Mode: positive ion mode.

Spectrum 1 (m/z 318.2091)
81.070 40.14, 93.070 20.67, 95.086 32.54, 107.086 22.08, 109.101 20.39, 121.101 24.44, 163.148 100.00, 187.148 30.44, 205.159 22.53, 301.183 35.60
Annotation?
Main product ions: 163.148 C12H19+, 81.070 C6H9+. C16H32NO3S+; most likely C16H28O3S as [M+NH4]+. No structure assigned. (p = 0.84). RT = 3.8 min

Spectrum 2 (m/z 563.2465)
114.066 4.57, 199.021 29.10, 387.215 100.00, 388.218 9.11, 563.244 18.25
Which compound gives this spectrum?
C27H40NaO11+; most likely C27H40O11 as [M+Na]+. No structure assigned. (p = 0.96). RT = 3.9 min.
Possible structures for C27H40O11 [M+Na]+ (probability): Tetrahydroaldosterone-3-glucuronide, CC12CCC(OC3OC(C(=O)O)C(O)C(O)C3O)CC1CCC1C2C2CC3(C(O)O2)C(C(=O)CO)CCC13 (0.16) | CC12CCC(O)CC1CCC1C2C(=O)CC2(C)C1CCC2(O)C(=O)COC1OC(C(=O)O)C(O)C(O)C1O (0.12) | none of these (0.72)

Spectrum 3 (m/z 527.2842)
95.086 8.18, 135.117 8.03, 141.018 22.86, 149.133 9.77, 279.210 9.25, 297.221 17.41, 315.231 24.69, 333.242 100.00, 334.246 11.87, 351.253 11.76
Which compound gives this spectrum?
Fragments: 333.242 C21H33O3+, 315.231 C21H31O2+. C27H43O10+; most likely C27H42O10 as [M+H]+. No structure assigned. Class: Steroids and steroid derivatives. (p = 0.94). RT = 3.9 min.
Possible structures for C27H42O10 [M+H]+ (probability): CC12CC(=O)C3C(CCC4CC(OC5OC(C(=O)O)C(O)C(O)C5O)CCC43C)C1CCC2C(O)CO (0.08) | CC12CCC(O)CC1CCC1C2CCC2(C)C1CCC2(O)C(=O)COC1OC(C(=O)O)C(O)C(O)C1O (0.04) | none of these (0.88)

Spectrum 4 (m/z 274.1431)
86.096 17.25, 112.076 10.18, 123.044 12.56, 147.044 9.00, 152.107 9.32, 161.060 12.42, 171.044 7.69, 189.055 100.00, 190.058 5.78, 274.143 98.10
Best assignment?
Assigned ions: 189.055 C11H9O3+, 86.096 C5H12N+. Ion formula C16H20NO3+; adduct and structure open. (p = 1.00). RT = 3.8 min

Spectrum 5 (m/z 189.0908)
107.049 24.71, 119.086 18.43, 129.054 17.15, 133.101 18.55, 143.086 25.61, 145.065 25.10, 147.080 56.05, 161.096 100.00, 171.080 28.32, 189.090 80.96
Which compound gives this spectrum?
Fragment formulas: 161.096 C11H13O+, 147.080 C10H11O+. Ion formula C12H13O2+; adduct and structure open. (p = 1.00). RT = 3.7 min

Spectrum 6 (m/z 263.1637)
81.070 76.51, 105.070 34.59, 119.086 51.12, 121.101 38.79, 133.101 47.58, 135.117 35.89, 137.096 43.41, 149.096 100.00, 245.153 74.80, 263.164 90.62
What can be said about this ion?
Fragment formulas: 245.153 C16H21O2+, 149.096 C10H13O+, 137.096 C9H13O+, 133.101 C10H13+, 119.086 C9H11+, 81.070 C6H9+. Ion formula C16H23O3+; adduct and structure open. (p = 1.00). RT = 3.9 min

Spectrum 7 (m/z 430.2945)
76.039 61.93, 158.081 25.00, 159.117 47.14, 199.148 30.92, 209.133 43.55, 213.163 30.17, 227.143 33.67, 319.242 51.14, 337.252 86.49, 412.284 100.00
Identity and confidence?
Fragments: 412.284 C26H38NO3+, 337.252 C24H33O+, 319.242 C24H31+, 76.039 C2H6NO2+. Ion formula C26H40NO4+; adduct and structure open. (p = 1.00). RT = 3.7 min

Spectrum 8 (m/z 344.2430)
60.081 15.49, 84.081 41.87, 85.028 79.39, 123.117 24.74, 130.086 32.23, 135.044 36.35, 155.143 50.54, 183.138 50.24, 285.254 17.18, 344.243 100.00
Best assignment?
Fragments are those of a acylcarnitine. Mass fits CAR 11:1;O, C18H33NO5, as [M+H]+. RT = 3.8 min

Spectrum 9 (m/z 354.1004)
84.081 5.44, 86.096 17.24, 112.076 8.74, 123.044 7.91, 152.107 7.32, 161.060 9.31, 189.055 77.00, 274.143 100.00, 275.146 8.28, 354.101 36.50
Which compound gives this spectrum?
Fragments: 274.143 C16H20NO3+, 189.055 C11H9O3+, 161.060 C10H9O2+, 123.044 C7H7O2+, 112.076 C6H10NO+, 86.096 C5H12N+. C16H20NO6S+; most likely C16H19NO6S as [M+H]+. No structure assigned. (p = 0.99). RT = 3.8 min.
Possible structures for C16H19NO6S [M+H]+ (probability): O=C(C=CC=Cc1ccc(O)c(OS(=O)(=O)O)c1)N1CCCCC1 (in silico) (0.08) | O=C(C=CC=Cc1ccc(OS(=O)(=O)O)c(O)c1)N1CCCCC1 (in silico) (0.07) | none of these (0.85)

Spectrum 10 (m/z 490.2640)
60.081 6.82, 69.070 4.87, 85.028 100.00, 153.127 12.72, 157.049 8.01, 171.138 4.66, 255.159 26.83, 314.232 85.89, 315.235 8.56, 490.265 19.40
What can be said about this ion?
Main product ions: 314.232 C17H32NO4+, 85.028 C4H5O2+. Ion formula C23H40NO10+; adduct and structure open. (p = 0.94). RT = 3.8 min

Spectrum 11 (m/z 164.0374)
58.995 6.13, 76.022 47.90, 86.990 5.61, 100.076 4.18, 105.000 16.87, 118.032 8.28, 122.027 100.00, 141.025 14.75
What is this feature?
Fragment formulas: 122.027 C3H8NO2S+, 118.032 C4H8NOS+, 105.000 C3H5O2S+, 76.022 C2H6NS+. N-acetyl-l-cysteine, C5H9NO3S, [M+H]+, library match (level 2). SMILES CC(=O)NC(CS)C(=O)O. RT = 3.8 min

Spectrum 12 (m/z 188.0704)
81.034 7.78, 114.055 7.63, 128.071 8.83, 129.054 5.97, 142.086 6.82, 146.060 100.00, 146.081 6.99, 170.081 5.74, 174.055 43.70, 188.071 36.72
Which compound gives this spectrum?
Fragments: 174.055 C10H8NO2+, 146.060 C9H8NO+, 81.034 C5H5O+. Ion formula C11H10NO2+; adduct and structure open. (p = 1.00). RT = 3.8 min

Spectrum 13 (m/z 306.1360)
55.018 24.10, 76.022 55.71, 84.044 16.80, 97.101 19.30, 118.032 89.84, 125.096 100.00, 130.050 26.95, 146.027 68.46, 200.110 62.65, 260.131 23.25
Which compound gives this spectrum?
Peaks explained: 146.027 C5H8NO2S+, 125.096 C8H13O+, 118.032 C4H8NOS+. C13H24NO5S+; most likely C13H23NO5S as [M+H]+. No structure assigned. (p = 0.97). RT = 3.9 min

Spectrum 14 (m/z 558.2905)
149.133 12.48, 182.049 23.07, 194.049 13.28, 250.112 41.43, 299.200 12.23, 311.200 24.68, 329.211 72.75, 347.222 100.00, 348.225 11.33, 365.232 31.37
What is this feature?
Peaks explained: 365.232 C21H33O5+, 347.222 C21H31O4+, 329.211 C21H29O3+. C27H44NO11+; most likely C27H40O11 as [M+NH4]+. No structure assigned. Class: Steroids and steroid derivatives. (p = 0.98). RT = 3.8 min.
Possible structures for C27H40O11 [M+NH4]+ (probability): CC12CCC(OC3OC(C(=O)O)C(O)C(O)C3O)CC1CCC1C2C(=O)CC2(C)C1CCC2(O)C(=O)CO (0.30) | CC12CCC(O)CC1CCC1C2C(=O)CC2(C)C1CCC2(O)C(=O)COC1OC(C(=O)O)C(O)C(O)C1O (0.19) | none of these (0.51)

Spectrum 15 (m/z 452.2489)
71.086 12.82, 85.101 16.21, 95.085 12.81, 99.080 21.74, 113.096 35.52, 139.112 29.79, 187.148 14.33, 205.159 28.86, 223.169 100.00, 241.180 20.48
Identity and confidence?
Peaks explained: 223.169 C14H23O2+, 205.159 C14H21O+, 139.112 C9H15O+, 113.096 C7H13O+. C20H38NO10+; most likely C20H34O10 as [M+NH4]+. No structure assigned. (p = 0.95). RT = 3.8 min

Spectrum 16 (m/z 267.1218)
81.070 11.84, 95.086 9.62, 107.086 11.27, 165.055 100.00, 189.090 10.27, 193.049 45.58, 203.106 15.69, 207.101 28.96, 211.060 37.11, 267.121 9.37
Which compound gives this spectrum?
Fragment formulas: 211.060 C10H11O5+, 207.101 C12H15O3+, 193.049 C10H9O4+, 165.055 C9H9O3+. Ion formula C14H19O5+; adduct and structure open. (p = 1.00). RT = 3.7 min

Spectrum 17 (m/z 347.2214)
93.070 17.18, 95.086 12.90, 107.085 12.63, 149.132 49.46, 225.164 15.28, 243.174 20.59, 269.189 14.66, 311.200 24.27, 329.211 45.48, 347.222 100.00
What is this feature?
Peaks explained: 329.211 C21H29O3+, 311.200 C21H27O2+, 243.174 C17H23O+, 149.132 C11H17+. Ion formula C21H31O4+; adduct and structure open. (p = 1.00). RT = 3.8 min

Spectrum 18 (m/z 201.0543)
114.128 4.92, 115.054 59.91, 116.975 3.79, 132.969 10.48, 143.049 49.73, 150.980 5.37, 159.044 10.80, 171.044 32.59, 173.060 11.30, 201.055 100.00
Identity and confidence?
Fragment formulas: 171.044 C11H7O2+, 143.049 C10H7O+, 115.054 C9H7+. Ion formula C12H9O3+; adduct and structure open. (p = 1.00). RT = 3.9 min.
Possible structures (probability): Piperic Acid, O=C(O)C=CC=Cc1ccc2c(c1)OCO2 as [M+H-H2O]+ (0.30) | 4-(1,3-benzodioxol-5-ylmethylidene)cyclobut-2-en-1-one, O=C1C=CC1=Cc1ccc2c(c1)OCO2 as [M+H]+ (0.06) | none of these (0.64)

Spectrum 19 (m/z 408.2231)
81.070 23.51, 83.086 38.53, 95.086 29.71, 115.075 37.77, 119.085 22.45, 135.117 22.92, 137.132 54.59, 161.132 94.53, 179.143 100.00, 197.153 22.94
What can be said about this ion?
Main product ions: 179.143 C12H19O+, 161.132 C12H17+. C18H34NO9+; most likely C18H30O9 as [M+NH4]+. No structure assigned. (p = 0.92). RT = 3.7 min

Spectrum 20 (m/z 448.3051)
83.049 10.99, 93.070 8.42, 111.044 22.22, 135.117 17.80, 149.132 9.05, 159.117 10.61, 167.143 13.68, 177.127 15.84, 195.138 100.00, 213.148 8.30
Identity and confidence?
Peaks explained: 195.138 C12H19O2+, 177.127 C12H17O+, 135.117 C10H15+, 111.044 C6H7O2+. Ion formula C26H42NO5+; adduct and structure open. (p = 0.92). RT = 3.7 min

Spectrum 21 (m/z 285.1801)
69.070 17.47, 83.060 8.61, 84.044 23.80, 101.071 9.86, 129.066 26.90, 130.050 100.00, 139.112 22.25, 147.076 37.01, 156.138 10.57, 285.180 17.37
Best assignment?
Fragment formulas: 147.076 C5H11N2O3+, 139.112 C9H15O+, 130.050 C5H8NO3+, 129.066 C5H9N2O2+, 84.044 C4H6NO+, 69.070 C5H9+. Ion formula C14H25N2O4+; adduct and structure open. (p = 1.00). RT = 3.8 min

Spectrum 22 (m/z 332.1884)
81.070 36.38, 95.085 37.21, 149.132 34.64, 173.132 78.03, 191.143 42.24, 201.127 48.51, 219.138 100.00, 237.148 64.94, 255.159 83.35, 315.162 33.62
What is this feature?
Fragments: 255.159 C14H23O4+, 237.148 C14H21O3+, 219.138 C14H19O2+, 173.132 C13H17+. Ion formula C16H30NO4S+; adduct and structure open. (p = 0.90). RT = 3.8 min

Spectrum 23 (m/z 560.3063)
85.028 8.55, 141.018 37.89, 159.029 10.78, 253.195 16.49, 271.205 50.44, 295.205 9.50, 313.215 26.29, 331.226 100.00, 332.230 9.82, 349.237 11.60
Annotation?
Fragments: 349.237 C21H33O4+, 331.226 C21H31O3+, 271.205 C19H27O+, 253.195 C19H25+, 159.029 C6H7O5+, 141.018 C6H5O4+. C27H46NO11+; most likely C27H42O11 as [M+NH4]+. No structure assigned. Class: Steroids and steroid derivatives. (p = 0.92). RT = 3.7 min.
Possible structures for C27H42O11 [M+NH4]+ (probability): Cortolone-3-glucuronide, CC12CC(OC3OC(C(=O)O)C(O)C(O)C3O)CCC1CCC1C2C(=O)CC2(C)C1CCC2(O)C(O)CO (0.44) | CC12CCC(OC3OC(C(=O)O)C(O)C(O)C3O)CC1CCC1C2C(=O)CC2(C)C1CCC2(O)C(O)CO (0.18) | none of these (0.38)

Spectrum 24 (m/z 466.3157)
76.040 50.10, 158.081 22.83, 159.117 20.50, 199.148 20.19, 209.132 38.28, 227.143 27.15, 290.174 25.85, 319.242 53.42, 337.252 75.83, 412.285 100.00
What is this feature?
Neutral formula C26H43NO6 ([M+H]+); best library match glycocholic acid, SMILES CC(CCC(O)=NCC(=O)O)C1CCC2C3C(O)CC4CC(O)CCC4(C)C3CC(O)C12C. RT = 3.7 min

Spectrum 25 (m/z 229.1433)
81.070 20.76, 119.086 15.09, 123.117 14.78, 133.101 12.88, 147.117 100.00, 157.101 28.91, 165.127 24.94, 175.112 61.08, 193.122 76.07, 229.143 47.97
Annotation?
Peaks explained: 193.122 C12H17O2+, 175.112 C12H15O+, 165.127 C11H17O+, 157.101 C12H13+, 147.117 C11H15+, 81.070 C6H9+. C12H20O4, [M+H]+: FA 12:2;O2 or an isomer (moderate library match). RT = 3.8 min

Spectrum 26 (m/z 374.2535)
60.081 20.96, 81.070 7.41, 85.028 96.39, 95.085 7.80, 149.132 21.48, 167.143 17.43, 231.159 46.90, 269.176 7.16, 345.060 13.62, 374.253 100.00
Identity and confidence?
Fragment formulas: 231.159 C12H23O4+, 149.132 C11H17+, 85.028 C4H5O2+. Level 3: CAR 12:1;O2 | C19H35NO6 | [M+H]+. RT = 3.9 min

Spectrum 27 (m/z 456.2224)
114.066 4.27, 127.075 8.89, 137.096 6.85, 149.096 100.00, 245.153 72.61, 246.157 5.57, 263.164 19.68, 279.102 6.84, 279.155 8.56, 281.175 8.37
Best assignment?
Fragments: 263.164 C16H23O3+, 245.153 C16H21O2+, 149.096 C10H13O+, 127.075 C7H11O2+. C22H34NO9+; most likely C22H30O9 as [M+NH4]+. No structure assigned. Class: Organooxygen compounds. (p = 0.97). RT = 3.9 min

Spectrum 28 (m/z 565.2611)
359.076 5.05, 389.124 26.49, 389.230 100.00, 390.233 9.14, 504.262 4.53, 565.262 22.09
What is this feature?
C27H42NaO11+; most likely C27H42O11 as [M+Na]+. No structure assigned. (p = 0.96). RT = 3.7 min.
Possible structures for C27H42O11 [M+Na]+ (probability): Cortolone-3-glucuronide, CC12CC(OC3OC(C(=O)O)C(O)C(O)C3O)CCC1CCC1C2C(=O)CC2(C)C1CCC2(O)C(O)CO (0.21) | CC12CCC(O)CC1CCC1C2C(O)CC2(C)C1CCC2(O)C(=O)COC1OC(C(=O)O)C(O)C(O)C1O (0.11) | CC12CCC(OC3OC(C(=O)O)C(O)C(O)C3O)CC1CCC1C2C(O)CC2(C)C1CCC2(O)C(=O)CO (0.08) | CC12CC(=O)C(OC3OC(C(=O)O)C(O)C(O)C3O)CC1CCC1C2C(O)CC2(C)C1CCC2(O)CCO (0.05) | none of these (0.55)

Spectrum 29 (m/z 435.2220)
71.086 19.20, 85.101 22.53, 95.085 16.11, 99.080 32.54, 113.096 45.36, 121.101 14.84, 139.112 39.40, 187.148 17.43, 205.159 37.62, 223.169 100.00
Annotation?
Main product ions: 223.169 C14H23O2+, 139.112 C9H15O+, 113.096 C7H13O+. C20H35O10+; most likely C20H34O10 as [M+H]+. No structure assigned. (p = 0.92). RT = 3.8 min

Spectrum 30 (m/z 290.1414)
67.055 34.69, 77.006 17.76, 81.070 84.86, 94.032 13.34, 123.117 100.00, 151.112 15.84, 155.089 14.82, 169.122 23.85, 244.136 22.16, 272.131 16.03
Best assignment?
C13H24NO4S+; most likely C13H23NO4S as [M+H]+. No structure assigned. (p = 0.81). RT = 3.9 min

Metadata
Species: Homo sapiens
Mass spectrometer: Q Exactive
Clinical group: type 1 diabetes, overweight
Material: urine
Method: C18 RP-UHPLC, positive mode, Q Exactive
Dataset: IIN - Seed Urine Data
